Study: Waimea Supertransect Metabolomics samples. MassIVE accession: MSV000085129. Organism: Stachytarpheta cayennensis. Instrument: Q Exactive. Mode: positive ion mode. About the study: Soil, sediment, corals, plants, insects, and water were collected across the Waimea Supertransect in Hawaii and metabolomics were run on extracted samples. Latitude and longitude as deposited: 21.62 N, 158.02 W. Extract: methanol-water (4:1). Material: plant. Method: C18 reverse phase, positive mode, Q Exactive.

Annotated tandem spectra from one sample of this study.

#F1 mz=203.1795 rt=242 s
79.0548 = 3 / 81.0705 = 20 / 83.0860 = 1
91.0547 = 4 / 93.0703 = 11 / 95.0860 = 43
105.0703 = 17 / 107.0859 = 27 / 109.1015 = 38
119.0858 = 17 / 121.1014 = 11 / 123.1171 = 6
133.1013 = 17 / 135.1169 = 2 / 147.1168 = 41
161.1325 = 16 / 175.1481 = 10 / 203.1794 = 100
Composition C15H23+; not identified further.
Fragment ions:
m/z 79.0548 C6H7+
m/z 81.0705 C6H9+
m/z 91.0547 C7H7+
m/z 93.0703 C7H9+
m/z 95.0860 C7H11+
m/z 105.0703 C8H9+ (loss of C7H14)
m/z 107.0859 C8H11+ (loss of C7H12)
m/z 109.1015 C8H13+ (loss of C7H10)
m/z 119.0858 C9H11+ (loss of C6H12)
m/z 121.1014 C9H13+ (loss of C6H10)
m/z 123.1171 C9H15+ (loss of C6H8)
m/z 133.1013 C10H13+ (loss of C5H10)
m/z 135.1169 C10H15+ (loss of C5H8)
m/z 147.1168 C11H15+ (loss of C4H8)
m/z 161.1325 C12H17+ (loss of C3H6)
m/z 175.1481 C13H19+ (loss of C2H4)
m/z 203.1794 C15H23+ precursor

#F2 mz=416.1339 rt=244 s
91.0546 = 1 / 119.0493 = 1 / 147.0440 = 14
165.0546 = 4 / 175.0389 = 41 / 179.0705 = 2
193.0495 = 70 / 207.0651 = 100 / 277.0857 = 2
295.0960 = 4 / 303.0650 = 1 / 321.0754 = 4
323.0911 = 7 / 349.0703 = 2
Composition C21H22NO8+; not identified further.
Fragment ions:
m/z 147.0440 C9H7O2+
m/z 175.0389 C10H7O3+
m/z 193.0495 C10H9O4+
m/z 207.0651 C11H11O4+
m/z 323.0911 C19H15O5+ (loss of C2H7NO3)

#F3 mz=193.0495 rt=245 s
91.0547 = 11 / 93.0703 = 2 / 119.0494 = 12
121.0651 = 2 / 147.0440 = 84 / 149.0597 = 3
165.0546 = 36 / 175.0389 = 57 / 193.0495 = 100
Composition C10H9O4+; not identified further.
Fragment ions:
m/z 91.0547 C7H7+
m/z 119.0494 C8H7O+ (loss of C2H2O3)
m/z 147.0440 C9H7O2+ (loss of CH2O2)
m/z 165.0546 C9H9O3+ (loss of CO)
m/z 175.0389 C10H7O3+ (loss of H2O)
m/z 193.0495 C10H9O4+ precursor

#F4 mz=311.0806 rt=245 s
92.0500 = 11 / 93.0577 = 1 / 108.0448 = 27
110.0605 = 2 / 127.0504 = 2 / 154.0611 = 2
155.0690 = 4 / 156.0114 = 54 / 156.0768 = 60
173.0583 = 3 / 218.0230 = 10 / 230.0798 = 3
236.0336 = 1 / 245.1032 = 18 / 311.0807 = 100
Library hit: Sulfadimethoxine; C12H14N4O4S; [M+H]+; O(C)c1cc(NS(=O)(=O)c2ccc(N)cc2)nc(OC)n1. A positional isomer or stereoisomer could give the same spectrum.
Fragment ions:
m/z 92.0500 C6H6N+ (*c1ccc(N)cc1)
m/z 108.0448 C6H6NO+
m/z 110.0605 C6H8NO+
m/z 127.0504 C5H7N2O2+
m/z 154.0611 C6H8N3O2+ (*Nc1cc(OC)nc(OC)n1)
m/z 156.0114 C6H6NO2S+ (*S(=O)(=O)c1ccc(N)cc1)
m/z 156.0768 C6H10N3O2+ (*Nc1cc(OC)nc(OC)n1)
m/z 218.0230 C6H8N3O4S+ (*S(=O)(=O)Nc1cc(OC)nc(OC)n1)
m/z 245.1032 C12H13N4O2+ (loss of H2O2S)
m/z 311.0807 C12H15N4O4S+ precursor

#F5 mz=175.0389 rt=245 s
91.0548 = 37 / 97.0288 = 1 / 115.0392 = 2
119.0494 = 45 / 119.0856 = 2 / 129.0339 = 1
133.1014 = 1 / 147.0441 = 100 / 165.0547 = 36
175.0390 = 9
Composition C10H7O3+; not identified further.
Fragment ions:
m/z 91.0548 C7H7+ (loss of C3O3)
m/z 119.0494 C8H7O+ (loss of C2O2)
m/z 147.0441 C9H7O2+ (loss of CO)
m/z 175.0390 C10H7O3+ precursor

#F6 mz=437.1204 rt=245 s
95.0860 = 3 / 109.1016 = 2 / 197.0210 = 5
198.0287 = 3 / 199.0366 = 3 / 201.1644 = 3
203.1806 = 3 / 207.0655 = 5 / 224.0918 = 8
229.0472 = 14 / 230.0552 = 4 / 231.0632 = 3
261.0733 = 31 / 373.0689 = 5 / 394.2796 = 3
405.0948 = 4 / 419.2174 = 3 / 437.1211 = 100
Likely formula C22H22O8 ([M+Na]+, ion C22H22NaO8+).
Fragment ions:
m/z 95.0860 C7H11+
m/z 109.1016 C8H13+
m/z 197.0210 C10H6NaO3+
m/z 199.0366 C10H8NaO3+
m/z 207.0655 C11H11O4+
m/z 229.0472 C11H10NaO4+
m/z 230.0552 C11H11NaO4+•
m/z 231.0632 C11H12NaO4+
m/z 261.0733 C12H14NaO5+
m/z 405.0948 C21H18NaO7+ (loss of CH4O)
m/z 437.1211 C22H22NaO8+ precursor

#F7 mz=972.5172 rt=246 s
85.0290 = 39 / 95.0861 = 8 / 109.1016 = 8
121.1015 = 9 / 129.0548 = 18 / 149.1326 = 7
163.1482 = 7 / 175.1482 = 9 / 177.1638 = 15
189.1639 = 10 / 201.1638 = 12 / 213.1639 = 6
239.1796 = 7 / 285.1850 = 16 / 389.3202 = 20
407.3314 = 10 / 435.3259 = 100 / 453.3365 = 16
Likely formula C48H74O19 ([M+NH4]+, ion C48H78NO19+).
Candidates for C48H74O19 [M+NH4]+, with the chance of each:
CC1OC(OC2C(OC3C(OC4CCC5(C)C(CCC6(C)C5CC=C5C7CC8(C)CC(OC8=O)C7(C)CCC56C)C4(C)CO)OC(C(=O)O)C(O)C3O)OC(CO)C(O)C2O)C(O)C(O)C1O (0.32)
Dumortierinoside A, CC1OC(OC2C(OC3C(OC4CCC5(C)C(CCC6(C)C5CC=C5C7CC(C)(C)CC(O)C78CC(OC8=O)C56C)C4(C)C)OC(C(=O)O)C(O)C3O)OC(CO)C(O)C2O)C(O)C(O)C1O (0.06)
CC1OC(OC2C(OC3C(OC4CCC5(C)C(CCC6(C)C5CC=C5C7CC(C)(C(=O)O)CC(=O)C7(C)CCC56C)C4(C)C)OC(C(=O)O)C(O)C3O)OC(CO)C(O)C2O)C(O)C(O)C1O (0.06)
other (0.56)
Fragment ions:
m/z 85.0290 C4H5O2+
m/z 95.0861 C7H11+
m/z 109.1016 C8H13+
m/z 121.1015 C9H13+
m/z 129.0548 C6H9O3+
m/z 149.1326 C11H17+
m/z 163.1482 C12H19+
m/z 175.1482 C13H19+
m/z 177.1638 C13H21+
m/z 189.1639 C14H21+
m/z 201.1638 C15H21+
m/z 213.1639 C16H21+
m/z 239.1796 C18H23+
m/z 285.1850 C19H25O2+
m/z 389.3202 C29H41+
m/z 407.3314 C29H43O+
m/z 435.3259 C30H43O2+
m/z 453.3365 C30H45O3+

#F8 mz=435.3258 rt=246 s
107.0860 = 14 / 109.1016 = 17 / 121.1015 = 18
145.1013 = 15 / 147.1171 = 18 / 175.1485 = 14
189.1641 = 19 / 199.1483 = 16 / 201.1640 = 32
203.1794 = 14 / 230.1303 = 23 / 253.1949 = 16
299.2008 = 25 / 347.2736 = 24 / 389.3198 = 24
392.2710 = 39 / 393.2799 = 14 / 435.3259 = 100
Composition C30H43O2+; not identified further. Possibly an in-source product of F7.
Fragment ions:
m/z 107.0860 C8H11+
m/z 109.1016 C8H13+
m/z 121.1015 C9H13+
m/z 145.1013 C11H13+
m/z 147.1171 C11H15+
m/z 175.1485 C13H19+
m/z 189.1641 C14H21+
m/z 199.1483 C15H19+
m/z 201.1640 C15H21+
m/z 203.1794 C15H23+
m/z 230.1303 C15H18O2+•
m/z 253.1949 C19H25+
m/z 299.2008 C20H27O2+
m/z 347.2736 C26H35+ (loss of C4H8O2)
m/z 389.3198 C29H41+ (loss of CH2O2)
m/z 392.2710 C27H36O2+•
m/z 393.2799 C27H37O2+ (loss of C3H6)
m/z 435.3259 C30H43O2+ precursor

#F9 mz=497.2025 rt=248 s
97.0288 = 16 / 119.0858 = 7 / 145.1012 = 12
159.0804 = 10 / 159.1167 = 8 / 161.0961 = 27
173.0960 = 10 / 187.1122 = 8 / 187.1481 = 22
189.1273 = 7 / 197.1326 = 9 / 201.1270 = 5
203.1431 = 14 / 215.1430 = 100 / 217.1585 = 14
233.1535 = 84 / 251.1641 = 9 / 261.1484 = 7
Composition C24H33O11+; not identified further.
Fragment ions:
m/z 97.0288 C5H5O2+
m/z 119.0858 C9H11+
m/z 145.1012 C11H13+
m/z 159.0804 C11H11O+
m/z 159.1167 C12H15+
m/z 161.0961 C11H13O+
m/z 173.0960 C12H13O+
m/z 187.1122 C13H15O+
m/z 187.1481 C14H19+
m/z 189.1273 C13H17O+
m/z 197.1326 C15H17+
m/z 201.1270 C14H17O+
m/z 203.1431 C14H19O+
m/z 215.1430 C15H19O+
m/z 217.1585 C15H21O+
m/z 233.1535 C15H21O2+
m/z 251.1641 C15H23O3+
m/z 261.1484 C16H21O3+

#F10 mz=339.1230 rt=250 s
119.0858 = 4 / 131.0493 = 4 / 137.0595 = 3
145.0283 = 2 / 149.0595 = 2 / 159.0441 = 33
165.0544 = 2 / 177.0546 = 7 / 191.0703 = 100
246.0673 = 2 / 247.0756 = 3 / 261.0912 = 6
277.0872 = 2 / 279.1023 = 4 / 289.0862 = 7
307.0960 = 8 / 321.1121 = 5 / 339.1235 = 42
Composition C20H19O5+; not identified further.
Fragment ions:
m/z 159.0441 C10H7O2+
m/z 177.0546 C10H9O3+
m/z 191.0703 C11H11O3+
m/z 261.0912 C18H13O2+ (loss of C2H6O3)
m/z 279.1023 C18H15O3+ (loss of C2H4O2)
m/z 289.0862 C19H13O3+ (loss of CH6O2)
m/z 321.1121 C20H17O4+ (loss of H2O)
m/z 339.1235 C20H19O5+ precursor

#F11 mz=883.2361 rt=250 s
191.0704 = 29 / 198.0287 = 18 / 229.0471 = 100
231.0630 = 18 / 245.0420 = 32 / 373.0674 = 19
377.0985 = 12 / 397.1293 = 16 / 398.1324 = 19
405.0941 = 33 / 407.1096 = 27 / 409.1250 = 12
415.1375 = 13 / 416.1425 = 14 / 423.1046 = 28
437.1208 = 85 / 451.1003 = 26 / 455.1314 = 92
No annotation.

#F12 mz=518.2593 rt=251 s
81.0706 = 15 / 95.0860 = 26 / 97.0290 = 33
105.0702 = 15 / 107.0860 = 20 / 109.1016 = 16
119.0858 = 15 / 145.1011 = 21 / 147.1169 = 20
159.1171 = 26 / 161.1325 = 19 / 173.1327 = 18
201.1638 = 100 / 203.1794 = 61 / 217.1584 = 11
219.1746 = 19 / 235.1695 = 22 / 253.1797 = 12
Likely formula C24H36O11 ([M+NH4]+, ion C24H40NO11+).
Fragment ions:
m/z 81.0706 C6H9+
m/z 95.0860 C7H11+
m/z 97.0290 C5H5O2+
m/z 105.0702 C8H9+
m/z 107.0860 C8H11+
m/z 109.1016 C8H13+
m/z 119.0858 C9H11+
m/z 145.1011 C11H13+
m/z 147.1169 C11H15+
m/z 159.1171 C12H15+
m/z 161.1325 C12H17+
m/z 173.1327 C13H17+
m/z 201.1638 C15H21+
m/z 203.1794 C15H23+
m/z 217.1584 C15H21O+
m/z 219.1746 C15H23O+
m/z 235.1695 C15H23O2+
m/z 253.1797 C15H25O3+
